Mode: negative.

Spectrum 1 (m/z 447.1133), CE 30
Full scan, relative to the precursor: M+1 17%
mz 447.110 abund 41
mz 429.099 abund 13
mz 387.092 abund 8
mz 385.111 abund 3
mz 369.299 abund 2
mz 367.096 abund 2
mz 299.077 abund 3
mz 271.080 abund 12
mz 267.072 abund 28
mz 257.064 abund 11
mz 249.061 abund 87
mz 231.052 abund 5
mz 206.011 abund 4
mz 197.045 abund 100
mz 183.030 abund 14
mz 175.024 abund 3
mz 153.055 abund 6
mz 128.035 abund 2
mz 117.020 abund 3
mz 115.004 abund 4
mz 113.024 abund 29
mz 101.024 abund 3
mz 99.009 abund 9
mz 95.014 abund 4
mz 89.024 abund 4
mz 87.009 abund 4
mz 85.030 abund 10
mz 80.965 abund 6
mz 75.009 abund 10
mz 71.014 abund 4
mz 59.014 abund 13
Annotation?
Composition C18H23O13-; not identified further. Estimated probability 1.00. RT 200 s.
Annotated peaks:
  447.110 C18H23O13- (precursor)
  387.092 C16H19O11- (C2H4O2 lost)
  267.072 C9H15O9-
  249.061 C9H13O8-
  197.045 C9H9O5-
  183.030 C8H7O5-
  153.055 C8H9O3-
  113.024 C5H5O3-
  99.009 C4H3O3-
  95.014 C5H3O2-
  89.024 C3H5O3-
  85.030 C4H5O2-
  75.009 C2H3O3-
  59.014 C2H3O2-

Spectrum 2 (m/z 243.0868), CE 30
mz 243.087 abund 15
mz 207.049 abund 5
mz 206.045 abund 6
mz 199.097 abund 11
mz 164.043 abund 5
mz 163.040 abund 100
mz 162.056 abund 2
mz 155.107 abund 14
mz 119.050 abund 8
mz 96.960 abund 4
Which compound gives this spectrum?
C11H15O6-; most likely C11H16O6 as [M-H]-. No structure assigned. Estimated probability 0.95. RT 203 s.
Annotated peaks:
  243.087 C11H15O6- (precursor)
  199.097 C10H15O4- (CO2 lost)
  163.040 C9H7O3- (C2H8O3 lost)
  155.107 C9H15O2- (C2O4 lost)
  119.050 C8H7O-

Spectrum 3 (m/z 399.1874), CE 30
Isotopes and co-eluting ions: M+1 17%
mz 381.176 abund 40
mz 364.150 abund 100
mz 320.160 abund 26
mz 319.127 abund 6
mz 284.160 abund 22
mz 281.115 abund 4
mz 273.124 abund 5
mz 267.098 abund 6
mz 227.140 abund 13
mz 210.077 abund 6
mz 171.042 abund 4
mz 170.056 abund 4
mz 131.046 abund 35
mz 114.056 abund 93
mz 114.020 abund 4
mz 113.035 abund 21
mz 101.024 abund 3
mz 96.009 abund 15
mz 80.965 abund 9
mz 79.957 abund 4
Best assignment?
C17H27N4O7-; most likely C17H28N4O7 as [M-H]-. No structure assigned. Likely class: Polypeptides. Estimated probability 1.00. RT 201 s.
Annotated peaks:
  381.176 C17H25N4O6- (H2O lost)
  364.150 C17H22N3O6- (H2O + NH3 lost)
  320.160 C16H22N3O4- (CH5NO3 lost)
  273.124 C15H17N2O3-
  267.098 C12H15N2O5-
  227.140 C11H19N2O3-
  210.077 C10H12NO4-
  131.046 C4H7N2O3-
  114.056 C5H8NO2-
  113.035 C4H5N2O2-
  96.009 C4H2NO2-
Chance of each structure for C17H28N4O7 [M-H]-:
  CCC(C)C(NC(=O)CNC(=O)C(N)CC(=O)O)C(=O)N1CCCC1C(=O)O (in silico) (0.09)
  CC(C)CC(NC(=O)CNC(=O)C(N)CC(=O)O)C(=O)N1CCCC1C(=O)O (in silico) (0.07)
  not listed (0.84)

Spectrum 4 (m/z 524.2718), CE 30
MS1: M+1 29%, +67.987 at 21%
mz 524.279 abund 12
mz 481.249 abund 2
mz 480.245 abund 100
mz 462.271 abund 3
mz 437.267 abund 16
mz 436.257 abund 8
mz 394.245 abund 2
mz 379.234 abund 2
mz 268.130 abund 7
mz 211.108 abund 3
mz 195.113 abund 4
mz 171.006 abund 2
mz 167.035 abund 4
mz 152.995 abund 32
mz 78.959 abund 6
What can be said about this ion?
C24H38N5O8-; most likely C24H39N5O8 as [M-H]-. No structure assigned. Estimated probability 0.96. RT 201 s.
Annotated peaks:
  480.245 C22H34N5O7- (C2H4O lost)
  268.130 C12H18N3O4-

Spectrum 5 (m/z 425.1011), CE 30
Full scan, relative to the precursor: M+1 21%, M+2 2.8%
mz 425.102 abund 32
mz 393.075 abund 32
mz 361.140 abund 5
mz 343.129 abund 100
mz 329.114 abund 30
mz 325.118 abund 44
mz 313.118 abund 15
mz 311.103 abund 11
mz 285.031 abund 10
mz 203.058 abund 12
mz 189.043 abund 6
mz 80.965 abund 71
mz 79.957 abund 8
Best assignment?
C18H21N2O8S-; most likely C18H22N2O8S as [M-H]-. No structure assigned. Estimated probability 0.95. RT 202 s.
Annotated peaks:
  425.102 C18H21N2O8S- (precursor)
  393.075 C17H17N2O7S- (CH4O lost)
  361.140 C18H21N2O6- (O2S lost)
  343.129 C18H19N2O5- (H2O3S lost)
  329.114 C17H17N2O5- (CH4O3S lost)
  325.118 C18H17N2O4- (H4O4S lost)
  313.118 C17H17N2O4-
  311.103 C17H15N2O4-
  203.058 C11H9NO3-•
  80.965 HO3S-

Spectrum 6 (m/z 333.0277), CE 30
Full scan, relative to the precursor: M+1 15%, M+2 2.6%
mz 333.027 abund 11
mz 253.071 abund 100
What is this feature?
C12H13O9S-; most likely C12H14O9S as [M-H]-. No structure assigned. Estimated probability 0.99. RT 203 s.
Annotated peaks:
  333.027 C12H13O9S- (precursor)
  253.071 C12H13O6- (SO3 lost)
Chance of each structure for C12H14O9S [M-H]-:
  O=C(C=Cc1ccc(O)c(O)c1)OCC(CO)OS(=O)(=O)O (in silico) (0.07)
  O=C(C=Cc1ccc(O)c(O)c1)OCC(O)COS(=O)(=O)O (in silico) (0.05)
  not listed (0.88)

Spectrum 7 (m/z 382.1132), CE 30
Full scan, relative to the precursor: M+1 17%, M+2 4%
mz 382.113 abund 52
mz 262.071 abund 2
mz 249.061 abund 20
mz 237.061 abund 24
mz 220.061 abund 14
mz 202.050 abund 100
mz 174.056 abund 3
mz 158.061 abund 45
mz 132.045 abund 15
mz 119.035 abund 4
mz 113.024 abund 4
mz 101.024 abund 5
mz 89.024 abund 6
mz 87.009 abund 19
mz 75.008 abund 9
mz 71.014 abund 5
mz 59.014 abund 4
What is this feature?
C17H20NO9-; most likely C17H21NO9 as [M-H]-. No structure assigned. Estimated probability 0.97. RT 200 s.
Annotated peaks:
  382.113 C17H20NO9- (precursor)
  249.061 C9H13O8-
  237.061 C8H13O8-
  220.061 C11H10NO4-
  202.050 C11H8NO3-
  158.061 C10H8NO-
  132.045 C8H6NO-
  101.024 C4H5O3-
  89.024 C3H5O3-
  87.009 C3H3O3-
  75.008 C2H3O3-
  71.014 C3H3O2-
Chance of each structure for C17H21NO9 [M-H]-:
  O=C(O)C(Cc1c[nH]c2ccc(O)cc12)OC1OC(CO)C(O)C(O)C1O (in silico) (0.09)
  O=C(O)C(CC1C(=O)Nc2ccccc21)OC1OC(CO)C(O)C(O)C1O (in silico) (0.03)
  not listed (0.88)

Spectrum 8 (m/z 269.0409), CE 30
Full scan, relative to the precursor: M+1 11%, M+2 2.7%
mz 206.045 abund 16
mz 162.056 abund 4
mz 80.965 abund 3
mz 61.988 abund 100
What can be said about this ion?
Composition C10H9N2O7-; not identified further. Estimated probability 0.98. RT 201 s.

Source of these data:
Species: Mus musculus
MS platform: Thermo Orbitrap Exploris 120
Preparation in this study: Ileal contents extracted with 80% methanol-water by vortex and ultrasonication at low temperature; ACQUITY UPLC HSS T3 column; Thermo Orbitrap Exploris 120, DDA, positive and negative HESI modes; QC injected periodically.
Sample metadata: time: 8 weeks; treatment: sodium fluoride (gavage); dose: 12 mg/kg; material: ileal contents; extract: 80% methanol-water; strain: C57BL/6J
Dataset: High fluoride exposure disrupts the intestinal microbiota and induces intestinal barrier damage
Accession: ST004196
